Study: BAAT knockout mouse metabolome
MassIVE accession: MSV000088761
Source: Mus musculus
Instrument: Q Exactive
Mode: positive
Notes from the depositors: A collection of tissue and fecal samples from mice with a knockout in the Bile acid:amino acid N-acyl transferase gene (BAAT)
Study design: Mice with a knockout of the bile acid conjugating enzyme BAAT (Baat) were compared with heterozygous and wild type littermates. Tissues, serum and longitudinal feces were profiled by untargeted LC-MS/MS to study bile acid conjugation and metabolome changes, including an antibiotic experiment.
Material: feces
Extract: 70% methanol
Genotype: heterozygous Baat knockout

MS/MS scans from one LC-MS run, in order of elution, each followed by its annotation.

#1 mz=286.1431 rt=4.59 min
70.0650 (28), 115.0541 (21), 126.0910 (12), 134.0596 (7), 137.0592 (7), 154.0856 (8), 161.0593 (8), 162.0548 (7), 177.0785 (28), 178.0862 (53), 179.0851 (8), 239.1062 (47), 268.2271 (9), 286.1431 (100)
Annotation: C17H20NO3+; most likely C17H19NO3 as [M+H]+. No structure assigned. Confidence 0.82.
Possible structures for C17H19NO3 [M+H]+ (probability): 14% C[N+]1([O-])CCc2cc(O)c(O)cc2C1Cc1ccccc1 (in silico); 13% Coclaurine, COc1cc2c(cc1O)C(Cc1ccc(O)cc1)NCC2; 73% not listed
Assigned peaks: 286.1431: C17H20NO3+ (precursor); 239.1062: C16H15O2+ (CH5NO lost); 178.0862: C10H12NO2+ (C7H8O lost); 177.0785: C10H11NO2+•; 162.0548: C9H8NO2+ (C8H12O lost); 161.0593: C10H9O2+ (C7H11NO lost); 154.0856: C8H12NO2+ (C9H8O lost); 137.0592: C8H9O2+ (C9H11NO lost); 134.0596: C8H8NO+ (C9H12O2 lost); 126.0910: C7H12NO+ (C10H8O2 lost); 115.0541: C9H7+ (C8H13NO3 lost); 70.0650: C4H8N+

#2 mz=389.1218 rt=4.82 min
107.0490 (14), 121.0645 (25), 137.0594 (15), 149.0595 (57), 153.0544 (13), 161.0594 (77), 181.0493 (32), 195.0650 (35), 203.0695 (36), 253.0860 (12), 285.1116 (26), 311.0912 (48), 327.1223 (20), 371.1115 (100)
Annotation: Ion formula C20H21O8+; adduct and structure open. Confidence 0.97.
Assigned peaks: 371.1115: C20H19O7+ (H2O lost); 327.1223: C19H19O5+ (CH2O3 lost); 311.0912: C18H15O5+ (C2H6O3 lost); 285.1116: C17H17O4+ (C3H4O4 lost); 253.0860: C16H13O3+ (C4H8O5 lost); 203.0695: C12H11O3+ (C8H10O5 lost); 195.0650: C10H11O4+ (C10H10O4 lost); 181.0493: C9H9O4+; 161.0594: C10H9O2+; 153.0544: C8H9O3+; 149.0595: C9H9O2+; 137.0594: C8H9O2+; 121.0645: C8H9O+; 107.0490: C7H7O+

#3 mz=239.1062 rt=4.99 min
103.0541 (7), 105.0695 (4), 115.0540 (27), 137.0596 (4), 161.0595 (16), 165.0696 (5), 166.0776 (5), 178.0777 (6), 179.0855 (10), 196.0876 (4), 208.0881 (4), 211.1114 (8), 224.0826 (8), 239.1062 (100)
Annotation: Ion formula C16H15O2+; adduct and structure open. Confidence 1.00.
Assigned peaks: 239.1062: C16H15O2+ (precursor); 224.0826: C15H12O2+•; 211.1114: C15H15O+ (CO lost); 208.0881: C15H12O+•; 196.0876: C14H12O+•; 179.0855: C14H11+ (C2H4O2 lost); 178.0777: C14H10+•; 166.0776: C13H10+•; 165.0696: C13H9+ (C3H6O2 lost); 161.0595: C10H9O2+ (C6H6 lost); 137.0596: C8H9O2+ (C8H6 lost); 115.0540: C9H7+ (C7H8O2 lost); 105.0695: C8H9+ (C8H6O2 lost); 103.0541: C8H7+ (C8H8O2 lost)

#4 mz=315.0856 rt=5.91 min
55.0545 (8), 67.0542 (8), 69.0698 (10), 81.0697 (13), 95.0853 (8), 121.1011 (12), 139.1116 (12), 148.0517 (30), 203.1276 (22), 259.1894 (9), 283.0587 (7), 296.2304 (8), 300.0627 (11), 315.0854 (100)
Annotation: C17H15O6+; most likely C17H14O6 as [M+H]+. No structure assigned. Confidence 0.99.
Possible structures for C17H14O6 [M+H]+ (probability): 47% COc1ccc(C=C2Oc3cc(O)cc(O)c3C2=O)c(OC)c1; 11% COc1ccc(C=C2Oc3c(ccc(O)c3O)C2=O)c(OC)c1; 3% COc1ccc(OC)c(C=C2Oc3cc(O)cc(O)c3C2=O)c1; 39% not listed
Assigned peaks: 315.0854: C17H15O6+ (precursor); 300.0627: C16H12O6+•; 283.0587: C16H11O5+ (CH4O lost); 148.0517: C9H8O2+•; 81.0697: C6H9+; 69.0698: C5H9+; 67.0542: C5H7+; 55.0545: C4H7+
